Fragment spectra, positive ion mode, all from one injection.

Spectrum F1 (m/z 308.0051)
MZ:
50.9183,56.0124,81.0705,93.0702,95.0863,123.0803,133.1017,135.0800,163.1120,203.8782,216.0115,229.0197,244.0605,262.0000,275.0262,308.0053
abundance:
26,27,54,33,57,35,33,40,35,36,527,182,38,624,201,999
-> C13H10NO4S2+; most likely C13H9NO4S2 as [M+H]+. No structure assigned. Elutes at 16.0 min.
Fragment ions: 308.0053 precursor | 275.0262 C13H9NO4S+• | 262.0000 C12H8NO2S2+ loss of CH2O2 | 244.0605 C13H10NO4+ loss of S2 | 229.0197 C12H7NO2S+• | 216.0115 C11H6NO2S+ loss of C2H4O2S | 56.0124 C2H2NO+

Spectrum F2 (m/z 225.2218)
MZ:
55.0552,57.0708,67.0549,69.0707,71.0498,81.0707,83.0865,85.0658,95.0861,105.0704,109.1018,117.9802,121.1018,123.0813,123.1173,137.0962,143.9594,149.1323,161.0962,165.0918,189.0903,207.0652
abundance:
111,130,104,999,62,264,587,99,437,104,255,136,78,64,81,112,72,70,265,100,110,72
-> C15H29O+; most likely C15H28O as [M+H]+. No structure assigned. Elutes at 17.2 min.
Fragment ions: 123.1173 C9H15+ loss of C6H14O | 121.1018 C9H13+ loss of C6H16O | 109.1018 C8H13+ loss of C7H16O | 95.0861 C7H11+ loss of C8H18O | 85.0658 C5H9O+ loss of C10H20 | 83.0865 C6H11+ loss of C9H18O | 81.0707 C6H9+ loss of C9H20O | 71.0498 C4H7O+ loss of C11H22 | 69.0707 C5H9+ loss of C10H20O | 67.0549 C5H7+ loss of C10H22O | 57.0708 C4H9+ loss of C11H20O | 55.0552 C4H7+ loss of C11H22O

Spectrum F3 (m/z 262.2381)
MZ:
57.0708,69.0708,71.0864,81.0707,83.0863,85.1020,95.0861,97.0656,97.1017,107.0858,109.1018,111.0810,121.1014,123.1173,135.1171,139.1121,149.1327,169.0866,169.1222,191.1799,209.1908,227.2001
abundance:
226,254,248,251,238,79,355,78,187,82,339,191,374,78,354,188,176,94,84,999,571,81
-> C14H32NO3+; most likely C14H28O3 as [M+NH4]+. No structure assigned. Elutes at 15.7 min.
Fragment ions: 209.1908 C14H25O+ loss of 2 H2O + NH3 | 191.1799 C14H23+ loss of H9NO3 | 149.1327 C11H17+ loss of C3H15NO3 | 139.1121 C9H15O+ loss of C5H17NO2 | 135.1171 C10H15+ loss of C4H17NO3 | 123.1173 C9H15+ loss of C5H17NO3 | 121.1014 C9H13+ loss of C5H19NO3 | 111.0810 C7H11O+ loss of C7H21NO2 | 109.1018 C8H13+ loss of C6H19NO3 | 107.0858 C8H11+ loss of C6H21NO3 | 97.1017 C7H13+ loss of C7H19NO3 | 97.0656 C6H9O+ loss of C8H23NO2 | 95.0861 C7H11+ loss of C7H21NO3 | 85.1020 C6H13+ loss of C8H19NO3 | 83.0863 C6H11+ loss of C8H21NO3 | 81.0707 C6H9+ loss of C8H23NO3 | 71.0864 C5H11+ loss of C9H21NO3 | 69.0708 C5H9+ loss of C9H23NO3 | 57.0708 C4H9+

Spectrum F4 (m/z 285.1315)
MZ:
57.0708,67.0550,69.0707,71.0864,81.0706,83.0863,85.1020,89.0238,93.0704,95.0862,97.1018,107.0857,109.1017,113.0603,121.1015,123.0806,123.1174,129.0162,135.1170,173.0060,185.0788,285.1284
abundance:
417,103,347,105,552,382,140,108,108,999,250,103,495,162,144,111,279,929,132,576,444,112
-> C12H22NaO6+; most likely C12H22O6 as [M+Na]+. No structure assigned. Elutes at 16.3 min.
Fragment ions: 185.0788 C7H14NaO4+ loss of C5H8O2 | 173.0060 C4H6NaO6+ loss of C8H16 | 135.1170 C10H15+ loss of C2H7NaO6 | 129.0162 C3H6NaO4+ loss of C9H16O2 | 123.1174 C9H15+ loss of C3H7NaO6 | 123.0806 C8H11O+ loss of C4H11NaO5 | 121.1015 C9H13+ loss of C3H9NaO6 | 113.0603 C6H9O2+ loss of C6H13NaO4 | 109.1017 C8H13+ loss of C4H9NaO6 | 107.0857 C8H11+ loss of C4H11NaO6 | 97.1018 C7H13+ loss of C5H9NaO6 | 95.0862 C7H11+ loss of C5H11NaO6 | 93.0704 C7H9+ loss of C5H13NaO6 | 89.0238 C3H5O3+ loss of C9H17NaO3 | 85.1020 C6H13+ | 83.0863 C6H11+ | 81.0706 C6H9+ | 71.0864 C5H11+ | 69.0707 C5H9+ | 67.0550 C5H7+ | 57.0708 C4H9+

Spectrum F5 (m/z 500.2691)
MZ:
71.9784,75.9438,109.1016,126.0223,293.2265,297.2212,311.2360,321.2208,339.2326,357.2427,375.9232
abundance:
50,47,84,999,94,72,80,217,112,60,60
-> Composition C25H42NO7S+; not identified further. Elutes at 18.5 min.
Chance of each structure for C25H41NO7S [M+H]+: 0.11 CC(CC(=O)NCCS(=O)(=O)O)C1CCC2C3C(O)C(O)C4CC(=O)CCC4(C)C3CCC12C (in silico) | 0.05 CC(CC(=O)NCCS(=O)(=O)O)C1CCC2C3CC(=O)C4CC(O)C(O)CC4(C)C3CCC12C (in silico) | 0.84 something else
Fragment ions: 357.2427 C23H33O3+ loss of C2H9NO4S | 339.2326 C23H31O2+ loss of C2H11NO5S | 297.2212 C21H29O+ | 293.2265 C22H29+ | 126.0223 C2H8NO3S+ | 109.1016 C8H13+

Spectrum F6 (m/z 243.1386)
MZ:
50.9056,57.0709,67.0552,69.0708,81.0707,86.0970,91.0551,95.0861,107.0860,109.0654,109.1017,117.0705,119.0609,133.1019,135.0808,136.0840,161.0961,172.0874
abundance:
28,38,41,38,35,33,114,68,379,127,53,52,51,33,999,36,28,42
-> Best ion formula, uncertain: C16H19O2+. Elutes at 18.2 min.
Fragment ions: 135.0808 C9H11O+ loss of C7H8O | 117.0705 C9H9+ loss of C7H10O2 | 109.1017 C8H13+ loss of C8H6O2 | 109.0654 C7H9O+ loss of C9H10O | 107.0860 C8H11+ loss of C8H8O2 | 95.0861 C7H11+ loss of C9H8O2 | 91.0551 C7H7+ loss of C9H12O2 | 67.0552 C5H7+ loss of C11H12O2

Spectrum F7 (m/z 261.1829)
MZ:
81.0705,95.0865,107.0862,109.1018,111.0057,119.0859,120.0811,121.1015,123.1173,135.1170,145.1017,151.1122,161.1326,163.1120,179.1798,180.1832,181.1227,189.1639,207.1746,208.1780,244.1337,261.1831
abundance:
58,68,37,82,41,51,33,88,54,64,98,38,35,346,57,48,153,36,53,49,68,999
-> Composition C15H26NaO2+; not identified further. This ion alone may not settle the call. Elutes at 16.2 min.
Fragment ions: 261.1831 precursor | 207.1746 C14H23O+ loss of CH3NaO | 189.1639 C14H21+ loss of CH5NaO2 | 181.1227 C11H17O2+ loss of C4H9Na | 179.1798 C13H23+ loss of C2H3NaO2 | 163.1120 C11H15O+ loss of C4H11NaO | 161.1326 C12H17+ loss of C3H9NaO2 | 151.1122 C10H15O+ loss of C5H11NaO | 135.1170 C10H15+ loss of C5H11NaO2 | 123.1173 C9H15+ loss of C6H11NaO2 | 121.1015 C9H13+ loss of C6H13NaO2 | 119.0859 C9H11+ loss of C6H15NaO2 | 109.1018 C8H13+ loss of C7H13NaO2 | 107.0862 C8H11+ loss of C7H15NaO2 | 95.0865 C7H11+ loss of C8H15NaO2 | 81.0705 C6H9+ loss of C9H17NaO2

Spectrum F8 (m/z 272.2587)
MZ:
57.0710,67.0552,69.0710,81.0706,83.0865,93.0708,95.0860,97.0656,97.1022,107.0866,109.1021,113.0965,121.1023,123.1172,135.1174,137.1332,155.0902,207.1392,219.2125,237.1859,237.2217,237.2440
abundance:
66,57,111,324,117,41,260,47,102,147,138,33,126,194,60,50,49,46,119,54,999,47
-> C16H34NO2+; most likely C16H30O2 as [M+NH4]+. No structure assigned. Elutes at 15.9 min.
Fragment ions: 237.2217 C16H29O+ loss of H2O + NH3 | 219.2125 C16H27+ loss of 2 H2O + NH3 | 137.1332 C10H17+ loss of C6H17NO2 | 135.1174 C10H15+ loss of C6H19NO2 | 123.1172 C9H15+ loss of C7H19NO2 | 121.1023 C9H13+ loss of C7H21NO2 | 109.1021 C8H13+ loss of C8H21NO2 | 107.0866 C8H11+ loss of C8H23NO2 | 97.1022 C7H13+ loss of C9H21NO2 | 97.0656 C6H9O+ loss of C10H25NO | 95.0860 C7H11+ loss of C9H23NO2 | 93.0708 C7H9+ loss of C9H25NO2 | 83.0865 C6H11+ loss of C10H23NO2 | 81.0706 C6H9+ loss of C10H25NO2 | 69.0710 C5H9+ | 67.0552 C5H7+ | 57.0710 C4H9+

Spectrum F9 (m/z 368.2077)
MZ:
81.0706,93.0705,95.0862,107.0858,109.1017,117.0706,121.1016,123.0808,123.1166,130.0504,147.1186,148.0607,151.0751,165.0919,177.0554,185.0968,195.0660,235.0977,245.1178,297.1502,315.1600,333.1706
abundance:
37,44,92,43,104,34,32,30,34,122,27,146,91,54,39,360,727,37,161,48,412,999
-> C19H30NO6+; most likely C19H26O6 as [M+NH4]+. No structure assigned. Elutes at 15.8 min.
Fragment ions: 333.1706 C19H25O5+ loss of H2O + NH3 | 315.1600 C19H23O4+ loss of 2 H2O + NH3 | 297.1502 C19H21O3+ loss of H9NO3 | 195.0660 C10H11O4+ loss of C9H19NO2 | 185.0968 C13H13O+ loss of C6H17NO5 | 165.0919 C10H13O2+ | 151.0751 C9H11O2+ | 109.1017 C8H13+ | 107.0858 C8H11+ | 95.0862 C7H11+ | 93.0705 C7H9+

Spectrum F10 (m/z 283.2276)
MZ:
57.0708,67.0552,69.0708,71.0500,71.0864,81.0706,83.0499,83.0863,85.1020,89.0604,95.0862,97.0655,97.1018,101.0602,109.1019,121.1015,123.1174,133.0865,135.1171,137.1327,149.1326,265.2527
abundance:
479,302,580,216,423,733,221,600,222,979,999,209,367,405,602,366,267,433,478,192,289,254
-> Composition C17H31O3+; not identified further. Elutes at 17.7 min.
Fragment ions: 149.1326 C11H17+ loss of C6H14O3 | 137.1327 C10H17+ loss of C7H14O3 | 135.1171 C10H15+ loss of C7H16O3 | 123.1174 C9H15+ loss of C8H16O3 | 121.1015 C9H13+ loss of C8H18O3 | 109.1019 C8H13+ loss of C9H18O3 | 101.0602 C5H9O2+ loss of C12H22O | 97.1018 C7H13+ loss of C10H18O3 | 97.0655 C6H9O+ loss of C11H22O2 | 95.0862 C7H11+ loss of C10H20O3 | 85.1020 C6H13+ loss of C11H18O3 | 83.0863 C6H11+ | 83.0499 C5H7O+ | 81.0706 C6H9+ | 71.0864 C5H11+ | 71.0500 C4H7O+ | 69.0708 C5H9+ | 67.0552 C5H7+ | 57.0708 C4H9+

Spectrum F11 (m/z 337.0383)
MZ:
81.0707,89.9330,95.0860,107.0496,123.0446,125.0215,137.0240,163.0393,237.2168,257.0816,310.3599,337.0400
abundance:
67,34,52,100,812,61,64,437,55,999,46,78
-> C15H13O7S+; most likely C15H12O7S as [M+H]+. No structure assigned. Elutes at 18.9 min.
Chance of each structure for C15H12O7S [M+H]+: 0.09 O=C1c2ccc(O)cc2OCC1c1ccc(OS(=O)(=O)O)cc1 (in silico) | 0.06 O=C1c2ccc(OS(=O)(=O)O)cc2OCC1c1ccc(O)cc1 (in silico) | 0.85 something else
Fragment ions: 337.0400 precursor | 257.0816 C15H13O4+ loss of SO3 | 163.0393 C9H7O3+ loss of C6H6O4S | 137.0240 C7H5O3+ | 123.0446 C7H7O2+ | 107.0496 C7H7O+

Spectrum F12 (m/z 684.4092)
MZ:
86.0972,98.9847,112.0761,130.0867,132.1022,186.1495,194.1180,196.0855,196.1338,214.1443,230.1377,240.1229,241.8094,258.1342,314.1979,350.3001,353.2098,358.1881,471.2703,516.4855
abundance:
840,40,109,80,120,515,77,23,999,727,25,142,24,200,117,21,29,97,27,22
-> Composition C34H58N3O11+; not identified further. Elutes at 16.7 min.
Fragment ions: 358.1881 C17H28NO7+ | 314.1979 C16H28NO5+ | 258.1342 C12H20NO5+ | 214.1443 C11H20NO3+ | 196.1338 C11H18NO2+ | 194.1180 C11H16NO2+ | 186.1495 C10H20NO2+ | 132.1022 C6H14NO2+ | 130.0867 C6H12NO2+ | 112.0761 C6H10NO+ | 86.0972 C5H12N+

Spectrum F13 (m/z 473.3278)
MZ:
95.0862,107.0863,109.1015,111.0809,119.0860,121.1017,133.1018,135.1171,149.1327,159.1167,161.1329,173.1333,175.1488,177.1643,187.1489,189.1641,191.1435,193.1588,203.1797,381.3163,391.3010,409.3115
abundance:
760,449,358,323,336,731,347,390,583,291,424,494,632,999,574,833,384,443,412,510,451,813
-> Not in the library, but it fragments like Platanic acid (CC(=O)C1CCC2(C(=O)O)CCC3(C)C(CCC4C5(C)CCC(O)C(C)(C)C5CCC43C)C12) offset by +13.9793 = +O -H2. That gives C29H44O5 ([M+H]+). The formula is firmer than the structure. Elutes at 15.9 min.
Fragment ions: 409.3115 C28H41O2+ loss of CH2O2 + H2O | 391.3010 C28H39O+ loss of CH6O4 | 203.1797 C15H23+ | 191.1435 C13H19O+ | 189.1641 C14H21+ | 187.1489 C14H19+ | 177.1643 C13H21+ | 175.1488 C13H19+ | 173.1333 C13H17+ | 161.1329 C12H17+ | 159.1167 C12H15+ | 149.1327 C11H17+ | 135.1171 C10H15+ | 133.1018 C10H13+ | 121.1017 C9H13+ | 119.0860 C9H11+ | 109.1015 C8H13+ | 107.0863 C8H11+ | 95.0862 C7H11+

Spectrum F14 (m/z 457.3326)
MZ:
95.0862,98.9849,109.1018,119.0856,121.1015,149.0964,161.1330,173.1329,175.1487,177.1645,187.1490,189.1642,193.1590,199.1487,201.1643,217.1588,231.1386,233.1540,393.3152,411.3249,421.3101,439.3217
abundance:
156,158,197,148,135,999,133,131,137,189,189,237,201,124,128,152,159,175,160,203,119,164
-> C29H45O4+; most likely C29H44O4 as [M+H]+. No structure assigned. Elutes at 16.6 min.
Chance of each structure for C29H44O4 [M+H]+: 0.11 30-Norhederagenin, C=C1CCC2(C(=O)O)CCC3(C)C(=CCC4C5(C)CCC(O)C(C)(CO)C5CCC43C)C2C1 | 0.04 CC(C)=CCCC1=C2C(CC3(C)C2CC(O)C2C4(C)CCC(O)C(C)C4CCC23C)OC1=O | 0.85 something else
Fragment ions: 439.3217 C29H43O3+ loss of H2O | 421.3101 C29H41O2+ loss of 2 H2O | 393.3152 C28H41O+ loss of CH2O2 + H2O | 233.1540 C15H21O2+ | 231.1386 C15H19O2+ | 217.1588 C15H21O+ | 201.1643 C15H21+ | 199.1487 C15H19+ | 193.1590 C13H21O+ | 189.1642 C14H21+ | 187.1490 C14H19+ | 177.1645 C13H21+ | 175.1487 C13H19+ | 173.1329 C13H17+ | 161.1330 C12H17+ | 149.0964 C10H13O+ | 121.1015 C9H13+ | 119.0856 C9H11+ | 109.1018 C8H13+ | 95.0862 C7H11+

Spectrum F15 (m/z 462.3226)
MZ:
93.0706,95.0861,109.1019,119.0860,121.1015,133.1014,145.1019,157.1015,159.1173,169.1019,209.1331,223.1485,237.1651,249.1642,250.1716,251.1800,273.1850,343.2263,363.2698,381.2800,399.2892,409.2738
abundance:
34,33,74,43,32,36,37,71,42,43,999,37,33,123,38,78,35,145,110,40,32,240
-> Best ion formula, uncertain: C27H44NO5+. Elutes at 15.9 min.
Fragment ions: 409.2738 C27H37O3+ loss of 2 H2O + NH3 | 363.2698 C26H35O+ loss of CH9NO4 | 251.1800 C19H23+ | 249.1642 C19H21+ | 209.1331 C16H17+ | 169.1019 C13H13+ | 159.1173 C12H15+ | 157.1015 C12H13+ | 119.0860 C9H11+ | 109.1019 C8H13+

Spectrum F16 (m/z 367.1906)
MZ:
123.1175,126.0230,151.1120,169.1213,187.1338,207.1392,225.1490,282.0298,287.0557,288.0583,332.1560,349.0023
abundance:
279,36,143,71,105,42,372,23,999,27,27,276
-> No annotation. Elutes at 18.8 min.

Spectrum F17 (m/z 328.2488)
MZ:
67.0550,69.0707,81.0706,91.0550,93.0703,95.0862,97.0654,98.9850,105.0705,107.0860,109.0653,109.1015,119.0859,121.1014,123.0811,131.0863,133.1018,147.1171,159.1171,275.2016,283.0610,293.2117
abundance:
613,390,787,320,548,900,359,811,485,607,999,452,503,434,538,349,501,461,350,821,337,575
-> C18H34NO4+; most likely C18H30O4 as [M+NH4]+. No structure assigned. Elutes at 15.6 min.
Fragment ions: 293.2117 C18H29O3+ loss of H2O + NH3 | 275.2016 C18H27O2+ loss of 2 H2O + NH3 | 159.1171 C12H15+ loss of C6H19NO4 | 147.1171 C11H15+ loss of C7H19NO4 | 133.1018 C10H13+ loss of C8H21NO4 | 131.0863 C10H11+ loss of C8H23NO4 | 123.0811 C8H11O+ | 121.1014 C9H13+ | 119.0859 C9H11+ | 109.1015 C8H13+ | 109.0653 C7H9O+ | 107.0860 C8H11+ | 105.0705 C8H9+ | 97.0654 C6H9O+ | 95.0862 C7H11+ | 93.0703 C7H9+ | 91.0550 C7H7+ | 81.0706 C6H9+ | 69.0707 C5H9+ | 67.0550 C5H7+

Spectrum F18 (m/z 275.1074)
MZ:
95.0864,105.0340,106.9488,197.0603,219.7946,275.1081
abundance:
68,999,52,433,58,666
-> C19H15O2+; most likely C19H14O2 as [M+H]+. No structure assigned. Elutes at 18.2 min.
Chance of each structure for C19H14O2 [M+H]+: 0.19 4-Phenoxybenzophenone, O=C(c1ccccc1)c1ccc(Oc2ccccc2)cc1 | 0.11 [4-(4-hydroxyphenyl)phenyl]-phenylmethanone, O=C(c1ccccc1)c1ccc(-c2ccc(O)cc2)cc1 | 0.70 something else
Fragment ions: 275.1081 precursor | 197.0603 C13H9O2+ loss of C6H6 | 105.0340 C7H5O+ loss of C12H10O

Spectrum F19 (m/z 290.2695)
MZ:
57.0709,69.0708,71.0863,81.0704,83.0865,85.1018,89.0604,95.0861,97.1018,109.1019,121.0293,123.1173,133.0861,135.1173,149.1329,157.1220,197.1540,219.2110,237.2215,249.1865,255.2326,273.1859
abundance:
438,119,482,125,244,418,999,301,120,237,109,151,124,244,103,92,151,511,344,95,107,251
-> Composition C16H36NO3+; not identified further. Elutes at 17.4 min.
Fragment ions: 255.2326 C16H31O2+ loss of H2O + NH3 | 237.2215 C16H29O+ loss of 2 H2O + NH3 | 219.2110 C16H27+ loss of H9NO3 | 149.1329 C11H17+ loss of C5H19NO3 | 135.1173 C10H15+ loss of C6H21NO3 | 123.1173 C9H15+ loss of C7H21NO3 | 109.1019 C8H13+ loss of C8H23NO3 | 97.1018 C7H13+ loss of C9H23NO3 | 95.0861 C7H11+ loss of C9H25NO3 | 85.1018 C6H13+ | 83.0865 C6H11+ | 81.0704 C6H9+ | 71.0863 C5H11+ | 69.0708 C5H9+ | 57.0709 C4H9+

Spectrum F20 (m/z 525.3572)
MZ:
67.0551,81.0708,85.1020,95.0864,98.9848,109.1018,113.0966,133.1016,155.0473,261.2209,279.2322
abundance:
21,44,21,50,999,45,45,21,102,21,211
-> No confident match or formula. Elutes at 16.7 min.

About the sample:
Organism: Mus musculus
Mass spectrometer: Q-Exactive
Study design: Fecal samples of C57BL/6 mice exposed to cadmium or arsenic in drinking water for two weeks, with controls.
Material: feces
Medium: drinking water
Method: nanoLC Q-Exactive positive DDA
Strain: C57BL/6
Time: 2 weeks exposure
Data set: Fecal samples of mice exposed to heavy metals
Repository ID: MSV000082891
